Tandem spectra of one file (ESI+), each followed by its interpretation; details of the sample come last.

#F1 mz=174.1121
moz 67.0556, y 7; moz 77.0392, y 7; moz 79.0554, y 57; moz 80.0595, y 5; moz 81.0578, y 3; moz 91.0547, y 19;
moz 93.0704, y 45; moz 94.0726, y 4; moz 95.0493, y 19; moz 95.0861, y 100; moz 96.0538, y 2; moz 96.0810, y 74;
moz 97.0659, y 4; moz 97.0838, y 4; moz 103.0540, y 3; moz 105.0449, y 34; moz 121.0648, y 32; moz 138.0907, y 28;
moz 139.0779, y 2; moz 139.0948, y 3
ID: Ion C8H16NO3+, likely [M+H]+ of C8H15NO3; structure open. Retention time: 20 s.
Assigned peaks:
- 77.0392 C6H5+ (loss of C2H11NO3)
- 91.0547 C7H7+ (loss of CH9NO3)
- 93.0704 C7H9+ (loss of CH7NO3)
- 95.0493 C6H7O+ (loss of C2H9NO2)
- 95.0861 C7H11+ (loss of CH5NO3)
- 96.0810 C6H10N+ (loss of C2H6O3)
- 121.0648 C8H9O+ (loss of 2 H2O + NH3)
- 138.0907 C8H12NO+ (loss of 2 H2O)
Chance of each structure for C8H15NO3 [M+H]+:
- NC(=O)CC1(O)CCC(O)CC1 (in silico) (0.16)
- 2-(4-amino-1-hydroxycyclohexyl)acetic acid, NC1CCC(O)(CC(=O)O)CC1 (0.06)
- other (0.78)

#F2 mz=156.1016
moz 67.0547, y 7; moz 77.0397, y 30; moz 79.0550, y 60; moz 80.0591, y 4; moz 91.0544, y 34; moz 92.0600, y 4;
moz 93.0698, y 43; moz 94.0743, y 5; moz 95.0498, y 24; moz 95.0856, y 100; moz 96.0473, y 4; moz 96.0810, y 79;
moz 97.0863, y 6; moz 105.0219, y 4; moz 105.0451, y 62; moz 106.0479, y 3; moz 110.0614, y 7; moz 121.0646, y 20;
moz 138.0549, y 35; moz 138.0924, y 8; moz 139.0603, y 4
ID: The ion is C8H14NO2+. Retention time: 21 s.
Assigned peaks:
- 67.0547 C5H7+ (loss of C3H7NO2)
- 79.0550 C6H7+ (loss of C2H7NO2)
- 91.0544 C7H7+ (loss of CH7NO2)
- 93.0698 C7H9+ (loss of CH5NO2)
- 95.0498 C6H7O+ (loss of C2H7NO)
- 95.0856 C7H11+ (loss of CH3NO2)
- 96.0810 C6H10N+ (loss of C2H4O2)
- 121.0646 C8H9O+ (loss of H2O + NH3)
Chance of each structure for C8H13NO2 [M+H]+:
- C=C1CC(C(=O)O)C(N)C1C (0.07)
- 4-[pyrrolidin-2-one-5-yl]-Butan-2-one, CC(=O)CCC1CCC(=O)N1 (0.06)
- (3-methylcyclohex-3-en-1-yl) carbamate, CC1=CCCC(OC(N)=O)C1 (0.03)
- other (0.84)

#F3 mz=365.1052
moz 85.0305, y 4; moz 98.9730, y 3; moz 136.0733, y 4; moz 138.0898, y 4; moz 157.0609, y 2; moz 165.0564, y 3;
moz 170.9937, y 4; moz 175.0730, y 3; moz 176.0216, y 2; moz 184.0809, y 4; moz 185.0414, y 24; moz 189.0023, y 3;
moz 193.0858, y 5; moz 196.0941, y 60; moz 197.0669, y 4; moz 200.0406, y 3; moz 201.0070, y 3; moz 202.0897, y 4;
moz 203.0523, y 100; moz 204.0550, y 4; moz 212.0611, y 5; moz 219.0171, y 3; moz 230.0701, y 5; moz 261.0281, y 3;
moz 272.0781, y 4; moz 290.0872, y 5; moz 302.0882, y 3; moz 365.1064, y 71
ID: The ion is C12H22NaO11+. Retention time: 21 s.
Assigned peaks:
- 185.0414 C6H10NaO5+
- 193.0858 C11H13O3+
- 203.0523 C6H12NaO6+
- 365.1064 C12H22NaO11+ precursor

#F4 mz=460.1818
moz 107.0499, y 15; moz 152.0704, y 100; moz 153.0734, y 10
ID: The ion is C20H30NO11+. Retention time: 31 s.
Assigned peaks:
- 107.0499 C7H7O+
- 152.0704 C8H10NO2+

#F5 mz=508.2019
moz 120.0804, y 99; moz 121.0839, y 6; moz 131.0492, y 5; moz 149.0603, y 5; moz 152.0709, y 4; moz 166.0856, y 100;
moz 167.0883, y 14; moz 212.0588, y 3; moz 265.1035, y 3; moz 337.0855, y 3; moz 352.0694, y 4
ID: Formula only (level 4): C24H23F2N9O2, [M+H]+. Retention time: 33 s.
Assigned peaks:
- 120.0804 C8H10N+
- 149.0603 C9H9O2+
- 166.0856 C9H12NO2+

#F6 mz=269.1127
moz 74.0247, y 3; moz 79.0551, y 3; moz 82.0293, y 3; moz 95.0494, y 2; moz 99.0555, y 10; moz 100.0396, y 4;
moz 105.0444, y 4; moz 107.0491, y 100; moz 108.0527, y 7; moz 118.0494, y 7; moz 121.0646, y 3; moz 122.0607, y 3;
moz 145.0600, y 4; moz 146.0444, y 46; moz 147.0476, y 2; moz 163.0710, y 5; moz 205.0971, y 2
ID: Ion C12H17N2O5+, likely [M+H]+ of C12H16N2O5; structure open. Class: Carboxylic acids and derivatives. Retention time: 42 s.
Assigned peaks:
- 99.0555 C4H7N2O+
- 100.0396 C4H6NO2+
- 105.0444 C6H5N2+
- 107.0491 C7H7O+
- 118.0494 C4H8NO3+
- 146.0444 C5H8NO4+
- 163.0710 C5H11N2O4+

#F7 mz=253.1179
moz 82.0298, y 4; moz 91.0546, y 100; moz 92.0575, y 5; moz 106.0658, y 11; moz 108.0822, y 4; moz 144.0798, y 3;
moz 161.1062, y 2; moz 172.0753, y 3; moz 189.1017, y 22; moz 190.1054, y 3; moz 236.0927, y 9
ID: Ion C12H17N2O4+, likely [M+H]+ of C12H16N2O4; structure open. Class: Carboxylic acids and derivatives. Retention time: 56 s.
Assigned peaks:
- 91.0546 C7H7+
- 106.0658 C7H8N+
- 189.1017 C11H13N2O+ (loss of CH2O2 + H2O)
Chance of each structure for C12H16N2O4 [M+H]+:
- NC(CC(O)C(=O)NCc1ccccc1)C(=O)O (in silico) (0.18)
- other (0.82)

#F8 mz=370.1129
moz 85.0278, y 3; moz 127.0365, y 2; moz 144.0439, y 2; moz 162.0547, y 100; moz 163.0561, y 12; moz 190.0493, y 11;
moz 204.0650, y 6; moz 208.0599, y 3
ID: Ion C16H20NO9+, likely [M+H]+ of C16H19NO9; structure open. Retention time: 84 s.
Assigned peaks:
- 162.0547 C9H8NO2+
- 190.0493 C10H8NO3+
- 204.0650 C11H10NO3+

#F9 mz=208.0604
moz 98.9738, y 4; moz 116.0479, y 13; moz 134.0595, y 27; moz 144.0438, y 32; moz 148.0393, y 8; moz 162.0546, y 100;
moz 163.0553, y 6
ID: Ion C10H10NO4+, likely [M+H]+ of C10H9NO4; structure open. Class: Indoles and derivatives. Retention time: 99 s.
Assigned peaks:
- 134.0595 C8H8NO+ (loss of C2H2O3)
- 144.0438 C9H6NO+ (loss of CH2O2 + H2O)
- 148.0393 C8H6NO2+ (loss of C2H4O2)
- 162.0546 C9H8NO2+ (loss of CH2O2)
Chance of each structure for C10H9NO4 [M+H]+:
- 2-(7-hydroxy-2-oxo-1,3-dihydroindol-3-yl)acetic acid, O=C(O)CC1C(=O)Nc2c(O)cccc21 (0.14)
- 2-(6-hydroxy-2-oxo-1,3-dihydroindol-3-yl)acetic acid, O=C(O)CC1C(=O)Nc2cc(O)ccc21 (0.05)
- 2-(5-hydroxy-2-oxo-1,3-dihydroindol-3-yl)acetic acid, O=C(O)CC1C(=O)Nc2ccc(O)cc21 (in silico) (0.03)
- other (0.78)

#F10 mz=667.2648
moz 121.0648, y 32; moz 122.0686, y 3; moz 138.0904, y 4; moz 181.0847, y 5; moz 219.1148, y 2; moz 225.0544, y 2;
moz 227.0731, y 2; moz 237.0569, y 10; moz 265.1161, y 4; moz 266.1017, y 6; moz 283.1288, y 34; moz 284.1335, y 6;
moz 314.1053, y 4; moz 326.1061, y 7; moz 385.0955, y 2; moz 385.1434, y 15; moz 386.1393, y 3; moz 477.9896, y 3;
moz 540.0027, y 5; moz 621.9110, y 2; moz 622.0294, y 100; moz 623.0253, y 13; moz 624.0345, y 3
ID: Not annotated. Retention time: 126 s.

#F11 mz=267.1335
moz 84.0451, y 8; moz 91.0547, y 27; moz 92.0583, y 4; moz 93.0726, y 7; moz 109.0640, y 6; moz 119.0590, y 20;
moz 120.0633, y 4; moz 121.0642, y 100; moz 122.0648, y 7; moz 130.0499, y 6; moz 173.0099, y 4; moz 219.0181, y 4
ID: Ion C13H19N2O4+, likely [M+H]+ of C13H18N2O4; structure open. Class: Carboxylic acids and derivatives. Retention time: 138 s.
Assigned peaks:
- 84.0451 C4H6NO+
- 91.0547 C7H7+
- 109.0640 C7H9O+
- 121.0642 C8H9O+
- 130.0499 C5H8NO3+
Chance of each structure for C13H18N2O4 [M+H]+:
- COc1ccccc1CNC(CCC(N)=O)C(=O)O (0.30)
- COc1ccccc1CNC(=O)CCC(N)C(=O)O (in silico) (0.05)
- N5-(4-methoxybenzyl)glutamine, COc1ccc(CNC(=O)CCC(N)C(=O)O)cc1 (0.03)
- other (0.62)

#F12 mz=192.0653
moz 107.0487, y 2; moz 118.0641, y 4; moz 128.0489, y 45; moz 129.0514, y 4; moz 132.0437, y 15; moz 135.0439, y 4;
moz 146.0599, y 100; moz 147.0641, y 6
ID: [M+H]+, C10H9NO3, O=C(O)CC1C(O)=Nc2ccccc21, (2-oxo-2,3-dihydro-1H-indol-3-yl)acetic acid [level 2] The isomer 2-oxo-1,2,3,4-tetrahydroquinoline-4-carboxylic acid (O=C1CC(C(=O)O)c2ccccc2N1) fits about as well. (Indoles and derivatives). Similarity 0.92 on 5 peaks. Retention time: 178 s.
Assigned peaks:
- 118.0641 C8H8N+ (loss of C2H2O3)
- 128.0489 C9H6N+ (loss of CH2O2 + H2O)
- 132.0437 C8H6NO+ (loss of C2H4O2)
- 146.0599 C9H8NO+ (loss of CH2O2)

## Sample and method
Source given for the study: food metagenome
MS platform: maXis
Preparation in this study: Standard ethanol extraction; C18 reversed-phase UHPLC; Bruker maXis Impact QTOF, positive polarity LC-MS/MS.
Sample metadata: extract: ethanol; method: C18 RP-UHPLC, positive mode, maXis Impact
Title: GFOP - Food - Plate11 grain nut
